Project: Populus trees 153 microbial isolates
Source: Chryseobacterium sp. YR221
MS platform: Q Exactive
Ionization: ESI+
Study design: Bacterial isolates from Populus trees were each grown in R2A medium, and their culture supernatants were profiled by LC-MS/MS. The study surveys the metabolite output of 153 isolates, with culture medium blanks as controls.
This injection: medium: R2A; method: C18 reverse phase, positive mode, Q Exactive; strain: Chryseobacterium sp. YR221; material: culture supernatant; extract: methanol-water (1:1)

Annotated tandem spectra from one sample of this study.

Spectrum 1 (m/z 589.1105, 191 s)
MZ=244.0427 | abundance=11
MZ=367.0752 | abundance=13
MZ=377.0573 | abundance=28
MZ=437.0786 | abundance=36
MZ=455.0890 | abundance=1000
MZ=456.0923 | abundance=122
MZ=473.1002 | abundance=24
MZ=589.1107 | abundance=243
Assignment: Unassigned.

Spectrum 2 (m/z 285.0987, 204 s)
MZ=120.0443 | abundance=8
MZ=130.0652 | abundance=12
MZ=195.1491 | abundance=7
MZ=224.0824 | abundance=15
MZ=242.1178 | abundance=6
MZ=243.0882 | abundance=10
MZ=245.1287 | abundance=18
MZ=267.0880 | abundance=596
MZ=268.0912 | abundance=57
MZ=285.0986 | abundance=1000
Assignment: Likely formula C14H12N4O3 ([M+H]+, ion C14H13N4O3+).
Fragment ions: 285.0986 precursor | 267.0880 C14H11N4O2+ (H2O lost)

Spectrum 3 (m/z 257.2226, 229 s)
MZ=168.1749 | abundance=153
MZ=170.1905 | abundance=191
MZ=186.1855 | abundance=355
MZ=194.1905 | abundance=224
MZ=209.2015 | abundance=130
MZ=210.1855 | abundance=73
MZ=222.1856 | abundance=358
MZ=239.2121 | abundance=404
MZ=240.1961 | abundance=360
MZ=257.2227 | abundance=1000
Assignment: Composition C14H29N2O2+; not identified further.
Fragment ions: 257.2227 precursor | 240.1961 C14H26NO2+ (NH3 lost) | 239.2121 C14H27N2O+ (H2O lost) | 222.1856 C14H24NO+ (H2O + NH3 lost) | 210.1855 C13H24NO+ (CH5NO lost) | 209.2015 C13H25N2+ (CH4O2 lost) | 194.1905 C13H24N+ (CH5NO2 lost) | 186.1855 C11H24NO+ (C3H5NO lost) | 170.1905 C11H24N+ (C3H5NO2 lost) | 168.1749 C11H22N+ (C3H7NO2 lost)

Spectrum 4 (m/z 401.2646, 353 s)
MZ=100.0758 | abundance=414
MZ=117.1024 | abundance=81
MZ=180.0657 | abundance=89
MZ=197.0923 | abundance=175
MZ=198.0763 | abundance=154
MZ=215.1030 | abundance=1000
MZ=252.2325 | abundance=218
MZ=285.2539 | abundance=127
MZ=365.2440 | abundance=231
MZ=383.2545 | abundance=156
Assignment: Likely formula C20H36N2O6 ([M+H]+, ion C20H37N2O6+).
Fragment ions: 383.2545 C20H35N2O5+ (H2O lost) | 365.2440 C20H33N2O4+ (2 H2O lost) | 285.2539 C16H33N2O2+ (C4H4O4 lost) | 252.2325 C16H30NO+ (C4H7NO5 lost) | 215.1030 C9H15N2O4+ (C11H22O2 lost) | 198.0763 C9H12NO4+ | 197.0923 C9H13N2O3+ | 180.0657 C9H10NO3+ | 117.1024 C5H13N2O+ | 100.0758 C5H10NO+

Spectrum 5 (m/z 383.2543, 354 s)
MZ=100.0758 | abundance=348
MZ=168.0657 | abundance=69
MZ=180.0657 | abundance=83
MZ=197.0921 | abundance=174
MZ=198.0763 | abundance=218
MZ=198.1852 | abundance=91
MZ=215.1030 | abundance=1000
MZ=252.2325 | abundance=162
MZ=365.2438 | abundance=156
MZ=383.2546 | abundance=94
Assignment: Best ion formula, uncertain: C20H35N2O5+. Possibly an in-source product of 4.
Fragment ions: 383.2546 precursor | 365.2438 C20H33N2O4+ (H2O lost) | 252.2325 C16H30NO+ (C4H5NO4 lost) | 215.1030 C9H15N2O4+ (C11H20O lost) | 198.1852 C12H24NO+ (C8H11NO4 lost) | 198.0763 C9H12NO4+ (C11H23NO lost) | 197.0921 C9H13N2O3+ (C11H22O2 lost) | 180.0657 C9H10NO3+ | 168.0657 C8H10NO3+ | 100.0758 C5H10NO+

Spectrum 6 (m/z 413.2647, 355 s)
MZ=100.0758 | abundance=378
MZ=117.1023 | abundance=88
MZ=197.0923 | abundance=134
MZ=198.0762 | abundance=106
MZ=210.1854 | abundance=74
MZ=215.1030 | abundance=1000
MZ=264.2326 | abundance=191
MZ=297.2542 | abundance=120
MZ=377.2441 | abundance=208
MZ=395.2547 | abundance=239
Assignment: Likely formula C21H36N2O6 ([M+H]+, ion C21H37N2O6+).
Fragment ions: 395.2547 C21H35N2O5+ (H2O lost) | 377.2441 C21H33N2O4+ (2 H2O lost) | 297.2542 C17H33N2O2+ (C4H4O4 lost) | 264.2326 C17H30NO+ (C4H7NO5 lost) | 215.1030 C9H15N2O4+ (C12H22O2 lost) | 210.1854 C13H24NO+ | 198.0762 C9H12NO4+ | 197.0923 C9H13N2O3+ | 117.1023 C5H13N2O+ | 100.0758 C5H10NO+

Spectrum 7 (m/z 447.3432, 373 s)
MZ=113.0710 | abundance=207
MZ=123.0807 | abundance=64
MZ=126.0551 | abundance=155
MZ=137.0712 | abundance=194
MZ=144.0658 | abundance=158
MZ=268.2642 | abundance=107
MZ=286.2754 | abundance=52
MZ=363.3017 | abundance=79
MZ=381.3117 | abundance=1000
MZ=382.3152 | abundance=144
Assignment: Likely formula C23H46N2O6 ([M+H]+, ion C23H47N2O6+).
Fragment ions: 381.3117 C22H41N2O3+ (CH6O3 lost) | 363.3017 C22H39N2O2+ (CH8O4 lost) | 286.2754 C17H36NO2+ (C6H11NO4 lost) | 268.2642 C17H34NO+ (C6H13NO5 lost) | 144.0658 C6H10NO3+ | 137.0712 C7H9N2O+ | 126.0551 C6H8NO2+ | 123.0807 C8H11O+ | 113.0710 C5H9N2O+

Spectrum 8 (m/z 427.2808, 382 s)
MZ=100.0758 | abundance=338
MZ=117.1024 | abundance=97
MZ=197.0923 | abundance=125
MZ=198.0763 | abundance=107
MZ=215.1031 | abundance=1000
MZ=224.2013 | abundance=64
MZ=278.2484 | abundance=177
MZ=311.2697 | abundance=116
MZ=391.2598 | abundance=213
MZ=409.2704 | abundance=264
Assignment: Best ion formula, uncertain: C22H39N2O6+.
Fragment ions: 409.2704 C22H37N2O5+ (H2O lost) | 391.2598 C22H35N2O4+ (2 H2O lost) | 311.2697 C18H35N2O2+ (C4H4O4 lost) | 278.2484 C18H32NO+ (C4H7NO5 lost) | 224.2013 C14H26NO+ | 215.1031 C9H15N2O4+ | 198.0763 C9H12NO4+ | 197.0923 C9H13N2O3+ | 117.1024 C5H13N2O+ | 100.0758 C5H10NO+

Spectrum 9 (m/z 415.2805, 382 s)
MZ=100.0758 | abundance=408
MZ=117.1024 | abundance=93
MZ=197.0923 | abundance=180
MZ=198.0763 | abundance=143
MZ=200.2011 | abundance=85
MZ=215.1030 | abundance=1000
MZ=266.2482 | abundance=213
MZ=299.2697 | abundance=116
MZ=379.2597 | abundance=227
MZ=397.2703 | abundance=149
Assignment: Likely formula C21H38N2O6 ([M+H]+, ion C21H39N2O6+).
Fragment ions: 397.2703 C21H37N2O5+ (H2O lost) | 379.2597 C21H35N2O4+ (2 H2O lost) | 299.2697 C17H35N2O2+ (C4H4O4 lost) | 266.2482 C17H32NO+ (C4H7NO5 lost) | 215.1030 C9H15N2O4+ | 200.2011 C12H26NO+ | 198.0763 C9H12NO4+ | 197.0923 C9H13N2O3+ | 117.1024 C5H13N2O+ | 100.0758 C5H10NO+

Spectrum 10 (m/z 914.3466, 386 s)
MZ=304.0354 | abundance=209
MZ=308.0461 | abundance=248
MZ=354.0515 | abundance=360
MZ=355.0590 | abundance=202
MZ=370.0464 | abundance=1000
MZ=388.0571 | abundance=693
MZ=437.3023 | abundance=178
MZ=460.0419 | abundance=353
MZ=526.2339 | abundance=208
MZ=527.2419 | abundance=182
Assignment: Unassigned.

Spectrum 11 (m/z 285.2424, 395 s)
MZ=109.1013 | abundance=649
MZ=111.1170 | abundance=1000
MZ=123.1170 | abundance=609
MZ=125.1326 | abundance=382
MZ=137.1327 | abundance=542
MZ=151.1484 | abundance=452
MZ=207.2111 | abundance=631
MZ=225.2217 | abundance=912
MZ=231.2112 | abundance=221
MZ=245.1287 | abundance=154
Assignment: Composition C17H33O3+; not identified further.
Fragment ions: 231.2112 C17H27+ (3 H2O lost) | 225.2217 C15H29O+ (C2H4O2 lost) | 207.2111 C15H27+ (C2H6O3 lost) | 151.1484 C11H19+ (C6H14O3 lost) | 137.1327 C10H17+ (C7H16O3 lost) | 125.1326 C9H17+ (C8H16O3 lost) | 123.1170 C9H15+ (C8H18O3 lost) | 111.1170 C8H15+ (C9H18O3 lost) | 109.1013 C8H13+ (C9H20O3 lost)

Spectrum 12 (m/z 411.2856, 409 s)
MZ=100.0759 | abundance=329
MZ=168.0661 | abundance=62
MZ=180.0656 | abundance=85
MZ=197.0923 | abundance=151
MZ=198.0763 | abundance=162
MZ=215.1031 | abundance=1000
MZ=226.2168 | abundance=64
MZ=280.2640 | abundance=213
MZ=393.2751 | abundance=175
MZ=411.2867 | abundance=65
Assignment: Best ion formula, uncertain: C22H39N2O5+.
Fragment ions: 411.2867 precursor | 393.2751 C22H37N2O4+ (H2O lost) | 280.2640 C18H34NO+ (C4H5NO4 lost) | 226.2168 C14H28NO+ (C8H11NO4 lost) | 215.1031 C9H15N2O4+ (C13H24O lost) | 198.0763 C9H12NO4+ | 197.0923 C9H13N2O3+ | 180.0656 C9H10NO3+ | 168.0661 C8H10NO3+ | 100.0759 C5H10NO+
